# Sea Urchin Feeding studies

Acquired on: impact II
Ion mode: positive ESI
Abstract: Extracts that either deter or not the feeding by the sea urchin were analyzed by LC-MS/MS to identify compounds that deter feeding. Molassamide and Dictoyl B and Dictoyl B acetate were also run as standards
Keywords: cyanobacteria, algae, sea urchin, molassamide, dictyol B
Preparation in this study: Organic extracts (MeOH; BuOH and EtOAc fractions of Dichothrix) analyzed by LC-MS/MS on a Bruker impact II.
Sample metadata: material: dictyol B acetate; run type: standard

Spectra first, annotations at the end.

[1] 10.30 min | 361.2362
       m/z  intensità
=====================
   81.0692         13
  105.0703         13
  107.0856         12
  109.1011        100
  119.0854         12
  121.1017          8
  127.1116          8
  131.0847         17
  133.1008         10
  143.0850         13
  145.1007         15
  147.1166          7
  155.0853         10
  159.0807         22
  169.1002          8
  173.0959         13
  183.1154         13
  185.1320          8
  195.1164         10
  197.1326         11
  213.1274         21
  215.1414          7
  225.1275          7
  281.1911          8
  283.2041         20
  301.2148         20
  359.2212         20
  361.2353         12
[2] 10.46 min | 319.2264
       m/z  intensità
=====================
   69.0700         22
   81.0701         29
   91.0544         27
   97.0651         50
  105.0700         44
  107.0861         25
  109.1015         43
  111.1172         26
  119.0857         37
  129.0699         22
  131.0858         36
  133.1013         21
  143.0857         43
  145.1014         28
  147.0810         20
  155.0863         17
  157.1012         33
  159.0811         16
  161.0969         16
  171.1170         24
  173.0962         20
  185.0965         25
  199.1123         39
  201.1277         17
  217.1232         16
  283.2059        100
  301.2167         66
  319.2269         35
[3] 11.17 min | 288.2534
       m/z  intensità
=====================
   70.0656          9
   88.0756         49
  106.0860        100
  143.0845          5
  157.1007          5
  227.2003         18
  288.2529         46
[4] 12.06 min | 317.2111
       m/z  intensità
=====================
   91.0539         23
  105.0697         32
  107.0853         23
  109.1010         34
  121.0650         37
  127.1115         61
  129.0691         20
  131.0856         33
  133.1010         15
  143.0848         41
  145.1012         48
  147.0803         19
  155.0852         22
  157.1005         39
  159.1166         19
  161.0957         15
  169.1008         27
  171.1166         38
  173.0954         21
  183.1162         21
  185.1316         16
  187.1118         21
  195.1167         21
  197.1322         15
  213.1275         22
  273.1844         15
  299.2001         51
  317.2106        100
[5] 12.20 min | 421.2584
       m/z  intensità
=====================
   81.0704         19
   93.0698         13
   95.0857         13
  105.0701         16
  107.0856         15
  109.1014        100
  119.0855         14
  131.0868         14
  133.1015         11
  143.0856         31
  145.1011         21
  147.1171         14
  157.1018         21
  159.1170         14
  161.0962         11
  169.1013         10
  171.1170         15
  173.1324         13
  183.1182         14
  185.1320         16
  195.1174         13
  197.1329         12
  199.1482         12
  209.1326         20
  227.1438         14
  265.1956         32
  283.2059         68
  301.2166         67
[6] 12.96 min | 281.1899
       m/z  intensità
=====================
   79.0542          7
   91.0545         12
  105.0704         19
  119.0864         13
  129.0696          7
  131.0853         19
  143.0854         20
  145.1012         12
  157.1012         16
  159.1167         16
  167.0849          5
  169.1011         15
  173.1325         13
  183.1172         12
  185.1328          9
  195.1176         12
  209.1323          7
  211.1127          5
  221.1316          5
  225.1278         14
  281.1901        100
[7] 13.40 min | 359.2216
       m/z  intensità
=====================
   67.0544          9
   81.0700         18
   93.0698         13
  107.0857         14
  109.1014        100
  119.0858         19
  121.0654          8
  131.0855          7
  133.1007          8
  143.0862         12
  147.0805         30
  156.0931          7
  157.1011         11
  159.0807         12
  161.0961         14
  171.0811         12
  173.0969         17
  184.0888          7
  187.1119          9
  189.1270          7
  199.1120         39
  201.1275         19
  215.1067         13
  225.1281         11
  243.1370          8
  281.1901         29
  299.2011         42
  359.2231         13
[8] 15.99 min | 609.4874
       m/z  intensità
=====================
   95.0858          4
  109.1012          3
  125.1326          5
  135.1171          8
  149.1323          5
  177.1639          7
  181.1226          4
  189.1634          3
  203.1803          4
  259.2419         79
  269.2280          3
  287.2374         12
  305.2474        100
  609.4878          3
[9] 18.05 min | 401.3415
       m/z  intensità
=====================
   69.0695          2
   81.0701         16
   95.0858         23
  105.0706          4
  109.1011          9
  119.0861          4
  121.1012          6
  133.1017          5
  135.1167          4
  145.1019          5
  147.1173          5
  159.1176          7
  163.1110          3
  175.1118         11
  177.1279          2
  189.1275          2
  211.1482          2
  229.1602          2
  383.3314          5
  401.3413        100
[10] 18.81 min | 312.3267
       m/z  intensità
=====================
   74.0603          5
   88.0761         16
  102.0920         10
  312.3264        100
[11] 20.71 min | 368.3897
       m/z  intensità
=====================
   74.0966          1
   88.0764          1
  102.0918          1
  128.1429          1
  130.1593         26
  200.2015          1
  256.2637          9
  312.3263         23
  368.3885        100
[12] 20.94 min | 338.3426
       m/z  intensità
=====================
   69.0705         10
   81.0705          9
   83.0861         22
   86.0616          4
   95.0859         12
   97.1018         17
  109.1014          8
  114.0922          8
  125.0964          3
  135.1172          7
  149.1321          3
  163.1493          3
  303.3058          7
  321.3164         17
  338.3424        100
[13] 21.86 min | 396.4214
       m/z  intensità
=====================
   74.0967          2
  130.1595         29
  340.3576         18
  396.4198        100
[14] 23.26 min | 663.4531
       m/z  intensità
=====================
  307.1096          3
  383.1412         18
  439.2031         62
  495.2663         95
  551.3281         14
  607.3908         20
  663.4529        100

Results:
1 (361.2362): Ion formula C22H33O4+; adduct and structure open.
Annotated peaks: 81.0692: C6H9+ | 105.0703: C8H9+ | 107.0856: C8H11+ | 109.1011: C8H13+ | 119.0854: C9H11+ | 121.1017: C9H13+ | 127.1116: C8H15O+ | 133.1008: C10H13+ | 147.1166: C11H15+ | 159.0807: C11H11O+ | 173.0959: C12H13O+ | 213.1274: C15H17O+ | 215.1414: C15H19O+ | 283.2041: C20H27O+ | 301.2148: C20H29O2+ | 361.2353: C22H33O4+ precursor
2 (319.2264): Ion formula C20H31O3+; adduct and structure open.
Chance of each structure for C20H32O4 [M+H-H2O]+: 11-deoxy Prostaglandin E2, CCCCCC(O)C=CC1CCC(=O)C1CC=CCCCC(=O)O: 0.06 | Prostaglandin F2-alpha 1,9-lactone, CCCCCC(O)C=CC1C(O)CC2OC(=O)CCCC=CCC21: 0.04 | other: 0.90
Annotated peaks: 69.0700: C5H9+ | 81.0701: C6H9+ | 91.0544: C7H7+ | 97.0651: C6H9O+ | 105.0700: C8H9+ | 107.0861: C8H11+ | 109.1015: C8H13+ | 111.1172: C8H15+ | 119.0857: C9H11+ | 129.0699: C10H9+ | 133.1013: C10H13+ | 147.0810: C10H11O+ | 173.0962: C12H13O+ | 201.1277: C14H17O+ | 283.2059: C20H27O+ | 301.2167: C20H29O2+ | 319.2269: C20H31O3+ precursor
3 (288.2534): Lauryl diethanolamide, CCCCCCCCCCCC(=O)N(CCO)CCO or a close isomer (C16H33NO3, [M+H]+). Class: Fatty Acyls.
Chance of each structure for C16H33NO3 [M+H]+: Lauryl diethanolamide, CCCCCCCCCCCC(=O)N(CCO)CCO: 0.16 | other: 0.84
Annotated peaks: 70.0656: C4H8N+ | 88.0756: C4H10NO+ | 106.0860: C4H12NO2+ | 227.2003: C14H27O2+ | 288.2529: C16H34NO3+ precursor
4 (317.2111): Ion formula C20H29O3+; adduct and structure open.
Annotated peaks: 91.0539: C7H7+ | 105.0697: C8H9+ | 107.0853: C8H11+ | 109.1010: C8H13+ | 121.0650: C8H9O+ | 127.1115: C8H15O+ | 129.0691: C10H9+ | 133.1010: C10H13+ | 147.0803: C10H11O+ | 159.1166: C12H15+ | 173.0954: C12H13O+ | 187.1118: C13H15O+ | 213.1275: C15H17O+ | 273.1844: C18H25O2+ | 299.2001: C20H27O2+ | 317.2106: C20H29O3+ precursor
5 (421.2584): Ion formula probably C24H37O6+.
Annotated peaks: 81.0704: C6H9+ | 93.0698: C7H9+ | 95.0857: C7H11+ | 105.0701: C8H9+ | 107.0856: C8H11+ | 109.1014: C8H13+ | 119.0855: C9H11+ | 133.1015: C10H13+ | 147.1171: C11H15+ | 159.1170: C12H15+ | 173.1324: C13H17+ | 199.1482: C15H19+ | 209.1326: C16H17+ | 283.2059: C20H27O+ | 301.2166: C20H29O2+
6 (281.1899): Ion formula C20H25O+; adduct and structure open.
Annotated peaks: 79.0542: C6H7+ | 91.0545: C7H7+ | 105.0704: C8H9+ | 129.0696: C10H9+ | 159.1167: C12H15+ | 167.0849: C13H11+ | 173.1325: C13H17+ | 209.1323: C16H17+ | 221.1316: C17H17+ | 225.1278: C16H17O+ | 281.1901: C20H25O+ precursor
7 (359.2216): Ion formula C22H31O4+; adduct and structure open.
Annotated peaks: 67.0544: C5H7+ | 81.0700: C6H9+ | 93.0698: C7H9+ | 107.0857: C8H11+ | 109.1014: C8H13+ | 119.0858: C9H11+ | 121.0654: C8H9O+ | 133.1007: C10H13+ | 147.0805: C10H11O+ | 159.0807: C11H11O+ | 187.1119: C13H15O+ | 189.1270: C13H17O+ | 199.1120: C14H15O+ | 201.1275: C14H17O+ | 215.1067: C14H15O2+ | 225.1281: C16H17O+ | 243.1370: C16H19O2+ | 281.1901: C20H25O+ | 299.2011: C20H27O2+ | 359.2231: C22H31O4+ precursor
8 (609.4874): Ion formula C40H65O4+; adduct and structure open.
Annotated peaks: 125.1326: C9H17+ | 135.1171: C10H15+ | 149.1323: C11H17+ | 177.1639: C13H21+ | 181.1226: C11H17O2+ | 259.2419: C19H31+ | 287.2374: C20H31O+ | 305.2474: C20H33O2+ | 609.4878: C40H65O4+ precursor
9 (401.3415): Level 3: C27H44O2 | [M+H]+ | 7-Oxocholesterol or isomer | CC(C)CCCC(C)C1CCC2C3C(=O)C=C4CC(O)CCC4(C)C3CCC12C The spectrum does not separate it from Calcidiol (C=C1CCC(O)CC1=CC=C1CCCC2(C)C1CCC2C(C)CCCC(C)(C)O). Belongs to Lipids and lipid-like molecules / Steroids and steroid derivatives.
Annotated peaks: 69.0695: C5H9+ | 81.0701: C6H9+ | 95.0858: C7H11+ | 105.0706: C8H9+ | 109.1011: C8H13+ | 119.0861: C9H11+ | 121.1012: C9H13+ | 133.1017: C10H13+ | 135.1167: C10H15+ | 147.1173: C11H15+ | 163.1110: C11H15O+ | 175.1118: C12H15O+ | 177.1279: C12H17O+ | 189.1275: C13H17O+ | 211.1482: C16H19+ | 383.3314: C27H43O+ | 401.3413: C27H45O2+ precursor
10 (312.3267): Likely formula C20H41NO ([M+H]+, ion C20H42NO+).
Chance of each structure for C20H41NO [M+H]+: Icosanamide, CCCCCCCCCCCCCCCCCCCC(N)=O: 0.46 | other: 0.54
Annotated peaks: 74.0603: C3H8NO+ | 88.0761: C4H10NO+ | 102.0920: C5H12NO+ | 312.3264: C20H42NO+ precursor
11 (368.3897): Likely formula C24H49NO ([M+H]+, ion C24H50NO+). Class: Fatty Acyls.
Chance of each structure for C24H49NO [M+H]+: N,N-dibutylhexadecanamide, CCCCCCCCCCCCCCCC(=O)N(CCCC)CCCC: 0.50 | other: 0.50
Annotated peaks: 74.0966: C4H12N+ | 88.0764: C4H10NO+ | 102.0918: C5H12NO+ | 130.1593: C8H20N+ | 256.2637: C16H34NO+ | 312.3263: C20H42NO+ | 368.3885: C24H50NO+ precursor
12 (338.3426): Ion formula C22H44NO+; adduct and structure open. Class: Fatty Acyls.
Annotated peaks: 69.0705: C5H9+ | 81.0705: C6H9+ | 83.0861: C6H11+ | 95.0859: C7H11+ | 97.1018: C7H13+ | 109.1014: C8H13+ | 125.0964: C8H13O+ | 135.1172: C10H15+ | 149.1321: C11H17+ | 338.3424: C22H44NO+ precursor
13 (396.4214): Ion formula C26H54NO+; adduct and structure open. Class: Fatty Acyls.
Chance of each structure for C26H53NO [M+H]+: N,N-dibutyloctadecanamide, CCCCCCCCCCCCCCCCCC(=O)N(CCCC)CCCC: 0.22 | N,N-bis(2-methylpropyl)octadecanamide, CCCCCCCCCCCCCCCCCC(=O)N(CC(C)C)CC(C)C: 0.06 | other: 0.72
Annotated peaks: 74.0967: C4H12N+ | 130.1595: C8H20N+ | 340.3576: C22H46NO+ | 396.4198: C26H54NO+ precursor
14 (663.4531): C42H63O4P, seen as [M+H]+. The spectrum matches Tris(2,4-di-tert-butylphenyl)phosphate, CC(C)(C)c1ccc(OP(=O)(Oc2ccc(C(C)(C)C)cc2C(C)(C)C)Oc2ccc(C(C)(C)C)cc2C(C)(C)C)c(C(C)(C)C)c1 (MSI level 2). (Organic acids and derivatives / Organic phosphoric acids and derivatives).
Annotated peaks: 383.1412: C22H24O4P+ | 439.2031: C26H32O4P+ | 495.2663: C30H40O4P+ | 551.3281: C34H48O4P+ | 607.3908: C38H56O4P+ | 663.4529: C42H64O4P+ precursor
